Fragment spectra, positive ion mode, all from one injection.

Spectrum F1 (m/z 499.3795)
strong (>30%): 499.377 [C32H51O4+ (precursor)]
medium (5-30%): 81.070 [C6H9+] 93.070 [C7H9+] 95.086 [C7H11+] 107.086 [C8H11+] 109.101 [C8H13+] 119.086 [C9H11+] 121.101 133.101 135.117 161.133 [C12H17+] 175.148 [C13H19+] 189.164 [C14H21+] 203.180 [C15H23+]
ID: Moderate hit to 2a-Acetoxy-3,22-stictandione, CC(=O)OC1CC2(C)C(CCC3(C)C2CCC2C4(C)CCC(C)(C)C(=O)C4CCC23C)C(C)(C)C1=O; C32H50O4 as [M+H]+. The formula is firmer than the structure. RT 7.1 min.

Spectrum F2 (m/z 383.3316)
strong (>30%): 81.070 [C6H9+] 93.070 [C7H9+] 95.086 [C7H11+] 107.086 [C8H11+] 109.102 [C8H13+] 119.086 [C9H11+] 121.102 123.117 133.101 135.117 147.117 149.133 159.117 161.133 [C12H17+]
ID: C27H44O2, seen as [M+H-H2O]+. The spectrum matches 24-oxocholesterol (LMST01010133), CC(C)C(=O)CCC(C)C1CCC2C3CC=C4CC(O)CCC4(C)C3CCC12C (MSI level 2). RT 7.4 min.

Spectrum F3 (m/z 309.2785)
strong (>30%): 57.071 69.070 71.086 81.070 [C6H9+] 83.086 [C6H11+] 95.086 [C7H11+] 97.101 [C7H13+] 109.101 [C8H13+] 123.117
medium (5-30%): 55.055 67.055 [C5H7+] 85.102 [C6H13+] 111.117 [C8H15+ (loss of C12H22O2)] 137.132 [C10H17+ (loss of C10H20O2)]
ID: Tentative: FA 20:2 (C20H36O2, [M+H]+). Double-bond position and branching are not determined. RT 7.9 min.

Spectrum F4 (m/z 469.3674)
strong (>30%): 95.086 [C7H11+] 107.086 [C8H11+] 109.102 [C8H13+] 119.086 [C9H11+] 121.101 133.101 135.117 147.117 149.133 161.133 [C12H17+] 175.148 [C13H19+] 187.148 [C14H19+] 189.164 [C14H21+] 201.164 [C15H21+]
ID: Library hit: methyl betulonate; C31H48O3; [M+H]+; C=C(C)C1CCC2(C(=O)OC)CCC3(C)C(CCC4C5(C)CCC(=O)C(C)(C)C5CCC43C)C12. RT 7.9 min.

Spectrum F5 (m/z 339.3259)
strong (>30%): 57.071 [C4H9+] 69.071 [C5H9+] 71.086 [C5H11+] 81.070 [C6H9+] 83.086 [C6H11+] 85.102 [C6H13+] 95.086 [C7H11+] 97.102 [C7H13+] 107.086 [C8H11+] 109.101 [C8H13+] 121.101 135.117 147.044 149.133
ID: FA 22:1, C22H42O2, [M+H]+ (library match). RT 7.6 min.

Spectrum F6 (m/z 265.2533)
strong (>30%): 55.055 [C4H7+] 57.071 [C4H9+] 67.055 [C5H7+ (loss of C13H26O)] 69.071 [C5H9+ (loss of C13H24O)] 81.070 [C6H9+ (loss of C12H24O)] 83.086 [C6H11+ (loss of C12H22O)] 95.086 [C7H11+ (loss of C11H22O)] 97.102 [C7H13+ (loss of C11H20O)] 109.101 [C8H13+ (loss of C10H20O)] 111.117 [C8H15+ (loss of C10H18O)] 121.101 135.117
medium (5-30%): 107.086 [C8H11+ (loss of C10H22O)] 149.133
ID: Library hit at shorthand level: FA 18:1 | C18H34O2 | [M+H-H2O]+. RT 7.3 min.

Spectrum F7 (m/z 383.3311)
strong (>30%): 69.070 [C5H9+] 81.070 [C6H9+] 95.086 [C7H11+] 107.086 [C8H11+] 109.101 [C8H13+] 119.086 [C9H11+] 121.101 123.117 133.101 135.117 147.117 149.132 161.132 [C12H17+] 163.148 [C12H19+]
ID: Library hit: 24-oxocholesterol (LMST01010133); C27H44O2; [M+H-H2O]+; CC(C)C(=O)CCC(C)C1CCC2C3CC=C4CC(O)CCC4(C)C3CCC12C. RT 7.9 min.

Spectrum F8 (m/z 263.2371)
strong (>30%): 67.055 [C5H7+ (loss of C13H24O)] 81.070 [C6H9+ (loss of C12H22O)] 95.086 [C7H11+ (loss of C11H20O)] 109.102 [C8H13+ (loss of C10H18O)] 121.101 133.101 245.226 [C18H29+ (loss of H2O)]
medium (5-30%): 69.071 [C5H9+ (loss of C13H22O)] 93.070 [C7H9+ (loss of C11H22O)] 107.086 [C8H11+ (loss of C10H20O)] 123.117 135.117 147.117 263.237 [C18H31O+ (precursor)]
ID: 2,4,6-Tri-tert-butylphenol, C18H30O, [M+H]+, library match (level 2). SMILES CC(C)(C)c1cc(C(C)(C)C)c(O)c(C(C)(C)C)c1. RT 7.4 min.

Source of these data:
Organism or sample type: Euphorbiaceae
Acquired on: Q-Exactive Plus
Preparation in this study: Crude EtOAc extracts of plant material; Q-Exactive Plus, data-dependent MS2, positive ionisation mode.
Sample metadata: material: plant crude extract; method: Q-Exactive Plus, ddMS2, positive mode; setting: New Caledonia; extract: ethyl acetate
Project: New Caledonian Euphorbiaceae part1
